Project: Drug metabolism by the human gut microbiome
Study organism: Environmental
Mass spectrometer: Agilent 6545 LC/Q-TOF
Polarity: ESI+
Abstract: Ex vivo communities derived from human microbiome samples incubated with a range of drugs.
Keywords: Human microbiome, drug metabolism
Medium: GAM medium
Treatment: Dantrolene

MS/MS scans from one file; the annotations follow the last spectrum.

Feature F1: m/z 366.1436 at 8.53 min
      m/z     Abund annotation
 103.0535        61   C8H7+
 104.0475        24
 118.0644        57  C8H8N+
 119.0720        43
 120.0800       258 C8H10N+
 128.0488       217  C9H6N+
 130.0643       149  C9H8N+
 132.0439       186 C8H6NO+
 143.0720        32
 145.0751       219 C9H9N2+
 146.0590       999 C9H8NO+
 156.0447       130 C10H6NO+
 158.0571        45
 171.0537        33
 173.0706       151 C10H9N2O+ loss of C10H11NO3
 175.0817        29
 183.0538        22
 184.0390        26
 247.1208        23
Feature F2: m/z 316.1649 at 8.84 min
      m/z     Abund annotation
 103.0528        29
 112.0614        24
 113.1064        37
 114.0416        28
 118.0643        55 C8H8N+ loss of C9H14N2O3
 120.0795        42 C8H10N+ loss of C9H12N2O3
 123.0550        54 C6H7N2O+ loss of C11H15NO2
 126.0914        43 C7H12NO+ loss of C10H10N2O2
 127.1221        89 C7H15N2+ loss of C10H7NO3
 128.0486       140 C9H6N+ loss of C8H16N2O3
 130.0642       999 C9H8N+ loss of C8H14N2O3
 132.0434       332 C8H6NO+ loss of C9H16N2O2
 134.0589        39
 146.0591       346 C9H8NO+ loss of C8H14N2O2
 155.1168       120 C8H15N2O+ loss of C9H7NO2
 157.0747       549 C10H9N2+ loss of C7H13NO3
 158.0591       468 C10H8NO+ loss of C7H14N2O2
 159.0896        27
 169.0746        92 C11H9N2+ loss of C6H13NO3
 175.0848        82 C10H11N2O+ loss of C7H11NO2
 183.0934        21
 185.0689        48 C11H9N2O+ loss of C6H13NO2
Feature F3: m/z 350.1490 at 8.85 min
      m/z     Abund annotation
 103.0547       124   C8H7+
 104.0476        67  C7H6N+
 106.0649        99  C7H8N+
 113.0343       142 C4H5N2O2+
 114.0413       418
 117.0552       213 C5H9O3+
 119.0714        94
 120.0800       819 C8H10N+
 121.0636        63  C8H9O+
 128.0490       286  C9H6N+
 129.0827        58
 130.0643       999  C9H8N+
 132.0433       560 C8H6NO+
 134.0579       130
 142.0664       142
 144.0770       110 C5H10N3O2+
 146.0576       308
 157.0754       706 C10H9N2+ loss of C10H11NO3
 158.0588       539 C10H8NO+ loss of C10H12N2O2
 161.1062        62 C10H13N2+ loss of C10H7NO3
 175.0864        67 C10H11N2O+ loss of C10H9NO2
 185.0712        91 C11H9N2O+ loss of C9H11NO2
 201.1023        64 C12H13N2O+ loss of C8H7NO2
 206.0794        58 C11H12NO3+ loss of C9H8N2
 208.0995        59
 221.1058        88 C15H13N2+ loss of C5H7NO3
 277.0670        62
 294.1951        58
Feature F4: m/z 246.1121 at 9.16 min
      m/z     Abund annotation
 103.0535       999 C8H7+ loss of C6H9NO3
 105.0687       114 C8H9+ loss of C6H7NO3
 106.0647        43 C7H8N+ loss of C7H8O3
 107.0495        70 C7H7O+ loss of C7H9NO2
 108.0420        70
 114.0454        23
 115.0537        22
 120.0792        24
 121.0640       691 C8H9O+ loss of C6H7NO2
 128.0600        22
 129.0689        22
 131.0503        25
 165.0691        51 C13H9+ loss of CH7NO3
 167.0700        22
 184.0738        59 C12H10NO+ loss of C2H6O2
 198.0871        27
Feature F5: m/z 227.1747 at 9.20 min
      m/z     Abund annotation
 107.0708        73
 107.0813        40 C3H11N2O2+ loss of C9H12
 108.0790        40 C7H10N+ loss of C5H13NO2
 110.0965        26
 111.0526        24
 112.1114       467 C7H14N+ loss of C5H9NO2
 113.0342       569 C4H5N2O2+ loss of C8H18
 114.0414       212
 114.0903       999 C6H12NO+ loss of C6H11NO
 120.0774        30
 122.0974        40
 125.0696        37
 125.1051        28
 126.0330        25
 126.0904        54 C7H12NO+ loss of C5H11NO
 138.1139       104
 139.0959        50
 140.0482       114
 140.1058        31
 147.9621        25
 151.1245        28
 152.1036        25
 154.1578       286 C10H20N+ loss of C2H3NO2
 156.9752        28
 164.1401        43
 167.0549        40
 167.0717        35
 182.1512        29
Feature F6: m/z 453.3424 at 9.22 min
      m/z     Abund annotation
 112.1115        31
 113.1040        21
 114.0906       631 C6H12NO+
 115.1204        21
 126.0880        22
 129.0344        22
 154.1584       771 C10H20N+
 171.1131        32
 182.1527       999 C11H20NO+
 192.9405        25
 199.1795       385 C11H23N2O+
 227.1747       901 C12H23N2O2+
 230.0554        20
Feature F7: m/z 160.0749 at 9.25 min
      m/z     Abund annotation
 103.0536       112 C8H7+ loss of C2H3NO
 115.0522        31
 117.0562       999
 118.0641        38
 130.0645       421 C9H8N+ loss of CH2O
 131.0734        50
 131.8229        43
 132.0800       172 C9H10N+ loss of CO
Feature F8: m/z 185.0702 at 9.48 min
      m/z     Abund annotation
 102.0362        28
 103.0544        64 C8H7+ loss of C3H2N2O
 113.0379       136 C9H5+ loss of C2H4N2O
 114.0378        36
 115.0533       104 C9H7+ loss of C2H2N2O
 129.0579        52
 130.0654       225 C9H8N+ loss of C2HNO
 140.0482       999 C10H6N+ loss of CH3NO
 141.0452        44 C9H5N2+ loss of C2H4O
 157.0743        45 C10H9N2+ loss of CO
 166.0528        87
 167.0596       141 C11H7N2+ loss of H2O
Feature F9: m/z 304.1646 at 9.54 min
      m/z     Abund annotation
 105.0302        35
 112.1108        21
 113.0333       129 C4H5N2O2+ loss of C12H17NO
 113.1066       999 C6H13N2+ loss of C10H9NO3
 118.0632        65 C8H8N+ loss of C8H14N2O3
 120.0434       188 C7H6NO+ loss of C9H16N2O2
 128.0491        23
 129.0675        28
 130.0649        23
 132.0443       170 C8H6NO+ loss of C8H16N2O2
 133.0497        29
 136.0766        28
 141.1011       389 C7H13N2O+ loss of C9H9NO2
 143.0524        27
 146.0590       311 C9H8NO+ loss of C7H14N2O2
 153.0882        21
 155.0622        25
 157.0743        24
 169.0956        50 C8H13N2O2+ loss of C8H9NO
 174.0519       126
 232.1107       110
Feature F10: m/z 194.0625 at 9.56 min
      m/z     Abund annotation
 104.0472       105
 105.0561       103
 106.0652       120 C7H8N+ loss of C3H4OS
 107.0487       263 C7H7O+ loss of C3H5NS
 107.0732       135
 108.0416        73
 111.0255        81 C6H7S+ loss of C4H5NO
 117.0561        88
 118.0643       192 C8H8N+ loss of C2H4OS
 119.0725       271
 120.0799       141 C8H10N+ loss of C2H2OS
 123.0202       135
 124.0206        73 C6H6NS+ loss of C4H6O
 132.0828       292
 133.0891       119
 135.0454        75
 136.0204       223 C7H6NS+ loss of C3H6O
 137.0277       130
 138.0375       638 C7H8NS+ loss of C3H4O
 139.0436       103
 148.0201       999 C8H6NS+ loss of C2H6O
 150.0361       128 C8H8NS+ loss of C2H4O
 152.0523       471 C8H10NS+ loss of C2H2O
 162.0344       108
 165.0241       600
 166.0666        74 C9H12NS+ loss of CO
 174.0339        89
 176.0516       496 C10H10NS+ loss of H2O
Feature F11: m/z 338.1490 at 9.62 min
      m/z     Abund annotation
 103.0541        39
 118.0651        85  C8H8N+
 120.0432       230 C7H6NO+
 120.0800       469 C8H10N+
 128.0480        80  C9H6N+
 130.0641       999  C9H8N+
 132.0439       320 C8H6NO+
 132.0793        35
 136.0747        21
 146.0592       356 C9H8NO+ loss of C10H12N2O2
 146.0943        24
 147.0904       284 C9H11N2+ loss of C10H9NO3
 157.0750       346 C10H9N2+ loss of C9H11NO3
 158.0597       289 C10H8NO+ loss of C9H12N2O2
 174.0538       209 C10H8NO2+ loss of C9H12N2O
 175.0853       428 C10H11N2O+ loss of C9H9NO2
 203.0818        74 C11H11N2O2+ loss of C8H9NO
Feature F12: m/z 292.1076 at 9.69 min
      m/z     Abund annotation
 104.0485       206 C7H6N+ loss of C10H8N2O2
 116.0489        77 C8H6N+ loss of C9H8N2O2
 118.0635       270 C8H8N+ loss of C9H6N2O2
 119.0358        94
 120.0439       514 C7H6NO+ loss of C10H8N2O
 128.0485       340 C9H6N+ loss of C8H8N2O2
 130.0272        62
 131.0592        50 C8H7N2+ loss of C9H7NO2
 132.0435       974 C8H6NO+ loss of C9H8N2O
 132.0666       161
 133.0511        48
 144.0432       239 C9H6NO+ loss of C8H8N2O
 145.0382        49 C8H5N2O+ loss of C9H9NO
 146.0591       266 C9H8NO+ loss of C8H6N2O
 147.0548       169 C8H7N2O+ loss of C9H7NO
 155.0596        48 C10H7N2+ loss of C7H7NO2
 159.0537        66 C9H7N2O+ loss of C8H7NO
 160.0618       999
 161.0696       389 C9H9N2O+ loss of C8H5NO
 171.0542        76 C10H7N2O+ loss of C7H7NO
 218.0826        48
 219.0909        82 C15H11N2+ loss of C2H3NO2
 234.0776        83
 247.0856       578 C16H11N2O+ loss of CH3NO
 256.0850        47 C17H10N3+ loss of 2 H2O
 257.0919        50
 273.0871        55
 274.0967       123 C17H12N3O+ loss of H2O
Feature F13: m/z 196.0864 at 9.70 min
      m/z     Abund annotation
 101.0379        34
 115.0535       999 C9H7+ loss of C3H3N3
 116.0493        86 C8H6N+ loss of C4H4N2
 117.0563        28
 128.0484        65 C9H6N+ loss of C3H4N2
 129.0570        27
 130.0626        22
 140.0486       109 C10H6N+ loss of C2H4N2
 141.0561        67
 142.0637       190 C10H8N+ loss of C2H2N2
 152.0476        56 C11H6N+ loss of CH4N2
 155.0587        91 C10H7N2+ loss of C2H3N
 167.0594        23
 168.0669       204
 169.0748       236 C11H9N2+ loss of HCN
 179.0589        21
 194.0700        28
Feature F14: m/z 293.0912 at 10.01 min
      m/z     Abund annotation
 104.0248        44
 104.0489       762 C7H6N+ loss of C10H7NO3
 105.0330        62 C7H5O+ loss of C10H8N2O2
 106.0656        57 C7H8N+ loss of C10H5NO3
 116.0487       480 C8H6N+ loss of C9H7NO3
 118.0646        85 C8H8N+ loss of C9H5NO3
 120.0436       523 C7H6NO+ loss of C10H7NO2
 121.0843        43
 128.0486       623 C9H6N+ loss of C8H7NO3
 130.0280        69
 130.0645        45 C9H8N+ loss of C8H5NO3
 132.0436       999 C8H6NO+ loss of C9H7NO2
 133.0512        56
 144.0434       929 C9H6NO+ loss of C8H7NO2
 146.0227       462
 146.0594       261 C9H8NO+ loss of C8H5NO2
 148.0381       102 C8H6NO2+ loss of C9H7NO
 156.0437        64 C10H6NO+ loss of C7H7NO2
 162.0539       338 C9H8NO2+ loss of C8H5NO
 172.0383        65 C10H6NO2+ loss of C7H7NO
 205.0758        96 C14H9N2+ loss of C3H4O3
 218.0839        38
 219.0914       109 C15H11N2+ loss of C2H2O3
 223.0851       145 C14H11N2O+ loss of C3H2O2
 233.0694       602 C15H9N2O+ loss of C2H4O2
 234.0761        48
 247.0847       222 C16H11N2O+ loss of CH2O2
 251.0797        48 C15H11N2O2+ loss of C2H2O
Feature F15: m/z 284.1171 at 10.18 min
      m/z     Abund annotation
 103.0528        44 C8H7+ loss of C11H7N3
 108.0126        25
 115.0534       265 C9H7+ loss of C10H7N3
 116.0454        19
 117.0564        98
 122.0581        36
 130.0633        40 C9H8N+ loss of C10H6N2
 140.0484       466 C10H6N+ loss of C9H8N2
 140.0922        35
 154.0584        30
 159.0894        23
 166.0665        26
 167.0596       918 C11H7N2+ loss of C8H7N
 168.0666       104
 182.0914        26
 195.1178        27
 206.0641        30
 223.0798        20
 227.0678        19
 233.0723        25
 236.0489        28
 254.0241        24
 256.1006       159
 257.1038        33
 266.0783        35
 268.0980        32
 282.0981        69
 284.1167       999 C19H14N3+ (precursor)
Feature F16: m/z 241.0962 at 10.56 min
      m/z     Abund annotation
 105.0678        21
 113.0381        30
 115.0532        56 C9H7+ loss of C5H6N2O2
 140.0490       512 C10H6N+ loss of C4H7NO2
 142.0696        24
 151.0055        22
 166.0631        61 C12H8N+ loss of C2H5NO2
 167.0589       999 C11H7N2+ loss of C3H6O2
 168.0685        64
 169.0746       305 C11H9N2+ loss of C3H4O2
 192.0653        53
 193.0397        21
 193.0761       283 C13H9N2+ loss of CH4O2
 195.0928        50
 206.0826       101
 211.0843        87 C13H11N2O+ loss of CH2O
 222.0781        25
Feature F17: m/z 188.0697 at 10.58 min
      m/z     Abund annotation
 101.0375       120 C8H5+ loss of C3H5NO2
 102.0457       320
 103.0413        76
 104.0480        65
 105.0716        28
 114.9148        53
 115.0520       107
 116.0577        98
 117.0564       385
 119.0883        30
 128.0485       360 C9H6N+ loss of C2H4O2
 129.0566       999
 130.0634       150 C9H8N+ loss of C2H2O2
 132.0425        54 C8H6NO+ loss of C3H4O
 132.0758        46
 140.0444        72
 141.0498        33
 143.0703        61
 145.0513       181
 158.0545        30
 160.0741        89 C10H10NO+ loss of CO
 182.0759        22
Feature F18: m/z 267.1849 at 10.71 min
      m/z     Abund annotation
 103.0528        33
 105.0685        52 C8H9+ loss of C10H14N2
 109.0797        21
 118.0637        22
 124.0984        25
 130.0640        26
 136.0988        35
 137.1036        29
 140.0485        26
 149.1025        26
 152.0616        32
 167.0731        44
 179.0858        40
 180.0781       104
 191.0794        26
 192.0806        77
 193.0879       999
 194.0944       146 C14H12N+ loss of C4H11N
 196.1097        25
 206.0940        51
 208.1114       333 C15H14N+ loss of C3H9N
 219.0911        31
 220.1108        62
Feature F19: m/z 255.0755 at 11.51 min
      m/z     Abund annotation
 127.0543       156 C10H7+ loss of C4H4N2O3
 128.0510        83
 129.0677        27
 130.0651        25
 140.0487        41 C10H6N+ loss of C4H5NO3
 140.9142        51
 153.0554        65
 154.0645       495 C11H8N+ loss of C3H3NO3
 164.0496        32
 167.0578        39
 179.0573        24
 180.0668        32
 181.0752       999 C12H9N2+ loss of C2H2O3
 182.0583        79 C12H8NO+ loss of C2H3NO2
 209.0687       108 C13H9N2O+ loss of CH2O2
Feature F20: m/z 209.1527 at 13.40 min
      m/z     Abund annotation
 100.9548        81
 103.0540       454 C8H7+ loss of C5H14O2
 105.0688       999 C8H9+ loss of C5H12O2
 107.0478       464 C7H7O+ loss of C6H14O
 107.0857       251 C8H11+ loss of C5H10O2
 109.0273       144 C6H5O2+ loss of C7H16
 109.0646       213 C7H9O+ loss of C6H12O
 111.0457        89
 116.0600       102
 117.0685       207
 118.0773       202
 119.0856       123 C9H11+ loss of C4H10O2
 121.0640        86 C8H9O+ loss of C5H12O
 122.0691       117
 123.0443       250 C7H7O2+ loss of C6H14
 123.0791        94 C8H11O+ loss of C5H10O
 124.0524       151
 128.0591       123
 132.0945        80
 133.0978       148
 135.0762        96
 137.0584       251 C8H9O2+ loss of C5H12
 137.0937       187
 151.0759       309 C9H11O2+ loss of C4H10
 151.1106       374 C10H15O+ loss of C3H6O
 165.0666       134
 165.0849       104
 179.1026       677

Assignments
F1 (366.1436): Likely formula C20H19N3O4 ([M+H]+, ion C20H20N3O4+).
Chance of each structure for C20H19N3O4 [M+H]+: 2R, 3R-dioxeto-Cyclo-(L-Trp-Phe), O=C1NC(CC23OOC2Nc2ccccc23)C(=O)NC1Cc1ccccc1, p=0.08; Raistrickindole A, O=C1C(Cc2ccccc2)N=C(O)C2CC3(O)c4ccccc4NC3ON12, p=0.06; O=C1NC(CC2(O)C(=O)Nc3ccccc32)C(=O)NC1Cc1ccccc1 (in silico), p=0.03; other, p=0.83
F2 (316.1649): Likely formula C17H21N3O3 ([M+H]+, ion C17H22N3O3+). Class: Indoles and derivatives.
Chance of each structure for C17H21N3O3 [M+H]+: CC(C)CC1NC(=O)C2CC3(O)c4ccccc4NC3N2C1=O, p=0.47; CC(C)CC1NC(=O)C2CC3c4ccccc4NC3(O)N2C1=O (in silico), p=0.04; CCC(C)C1NC(=O)C2CC3(O)c4ccccc4NC3N2C1=O (in silico), p=0.03; other, p=0.46
F3 (350.1490): Likely formula C20H19N3O3 ([M+H]+, ion C20H20N3O3+). Class: Indoles and derivatives.
Chance of each structure for C20H19N3O3 [M+H]+: O=C1NC(Cc2ccccc2)C(=O)N2C1CC1(O)c3ccccc3NC21, p=0.61; other, p=0.39
F4 (246.1121): Ion formula C14H16NO3+; adduct and structure open.
F5 (227.1747): Ion formula C12H23N2O2+; adduct and structure open. Class: Carboxylic acids and derivatives.
F6 (453.3424): Ion formula C24H45N4O4+; adduct and structure open. Class: Carboxylic acids and derivatives.
F7 (160.0749): Likely formula C10H9NO ([M+H]+, ion C10H10NO+).
Chance of each structure for C10H9NO [M+H]+: Indole-3-acetaldehyde, O=CCc1c[nH]c2ccccc12, p=0.14; other, p=0.86
F8 (185.0702): Likely formula C11H8N2O ([M+H]+, ion C11H9N2O+).
Chance of each structure for C11H8N2O [M+H]+: Oc1nccc2c1[nH]c1ccccc12, p=0.05; 2,9-dihydropyrido[3,4-b]indol-3-one, O=c1cc2c(c[nH]1)[nH]c1ccccc12, p=0.04; 2,5-dihydropyrido[4,3-b]indol-1-one, O=c1[nH]ccc2[nH]c3ccccc3c12, p=0.03; other, p=0.88
F9 (304.1646): Likely formula C16H21N3O3 ([M+H]+, ion C16H22N3O3+).
Chance of each structure for C16H21N3O3 [M+H]+: CC(C)CC1NC(=O)C(CC(=O)c2ccccc2N)NC1=O (in silico), p=0.10; other, p=0.90
F10 (194.0625): Tentative composition C10H12NOS+.
Chance of each structure for C10H11NOS [M+H]+: 4-ethyl-1,4-benzothiazin-3-one, CCN1C(=O)CSc2ccccc21, p=0.15; other, p=0.85
F11 (338.1490): Likely formula C19H19N3O3 ([M+H]+, ion C19H20N3O3+).
F12 (292.1076): Likely formula C17H13N3O2 ([M+H]+, ion C17H14N3O2+). Class: Diazanaphthalenes.
Chance of each structure for C17H13N3O2 [M+H]+: O=C1Nc2ccccc2C1Cc1nc2ccccc2c(=O)[nH]1 (in silico), p=0.13; O=c1c2ccccc2nc2n1C1Nc3ccccc3C1(O)C2, p=0.08; other, p=0.79
F13 (196.0864): Ion formula C12H10N3+; adduct and structure open.
F14 (293.0912): Likely formula C17H12N2O3 ([M+H]+, ion C17H13N2O3+).
Chance of each structure for C17H12N2O3 [M+H]+: O=C1CC2(O)c3ccccc3N3C(=O)c4ccccc4N1C32, p=0.30; O=C1C2ON=C(c3ccccc3)C2C(=O)N1c1ccccc1, p=0.04; other, p=0.66
F15 (284.1171): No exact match. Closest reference: 1-(Quinolin-8-yl)-9H-pyrido[3,4-b]indole, c1cnc2c(-c3nccc4c3[nH]c3ccccc34)cccc2c1 ([M+H]+ 296.1182), shifted by -12.0000 (-C). Ion C19H14N3+, neutral C19H13N3. The formula is firmer than the structure.
F16 (241.0962): Likely formula C14H12N2O2 ([M+H]+, ion C14H13N2O2+).
Chance of each structure for C14H12N2O2 [M+H]+: 3-hydroxy-1-(9H-pyrido[3,4-b]indol-1-yl)propan-1-one, O=C(CCO)c1nccc2c1[nH]c1ccccc12 (in silico), p=0.15; other, p=0.85
F17 (188.0697): Ion formula C11H10NO2+; adduct and structure open. Class: Quinolines and derivatives.
F18 (267.1849): desipramine, CNCCCN1c2ccccc2CCc2ccccc21 or a close isomer (C18H22N2, [M+H]+). Class: Benzazepines.
Chance of each structure for C18H22N2 [M+H]+: desipramine, CNCCCN1c2ccccc2CCc2ccccc21, p=0.13; other, p=0.87
F19 (255.0755): Likely formula C14H10N2O3 ([M+H]+, ion C14H11N2O3+).
Chance of each structure for C14H10N2O3 [M+H]+: 4-oxo-7-pyrrol-1-yl-1H-quinoline-3-carboxylic acid, O=C(O)c1c[nH]c2cc(-n3cccc3)ccc2c1=O, p=0.16; 4-oxo-2-(1H-pyrrol-2-yl)-3H-quinoline-3-carboxylic acid, O=C(O)C1C(=O)c2ccccc2N=C1c1ccc[nH]1, p=0.13; 1-oxo-4-(1H-pyrrol-2-yl)-2H-isoquinoline-3-carboxylic acid, O=C(O)c1[nH]c(=O)c2ccccc2c1-c1ccc[nH]1, p=0.05; 2-oxo-7-pyrrol-1-yl-1H-quinoline-3-carboxylic acid, O=C(O)c1cc2ccc(-n3cccc3)cc2[nH]c1=O, p=0.04; O=C1Nc2ccccc2C1=Cc1cc(C(=O)O)c[nH]1, p=0.03; other, p=0.59
F20 (209.1527): Likely formula C13H20O2 ([M+H]+, ion C13H21O2+).
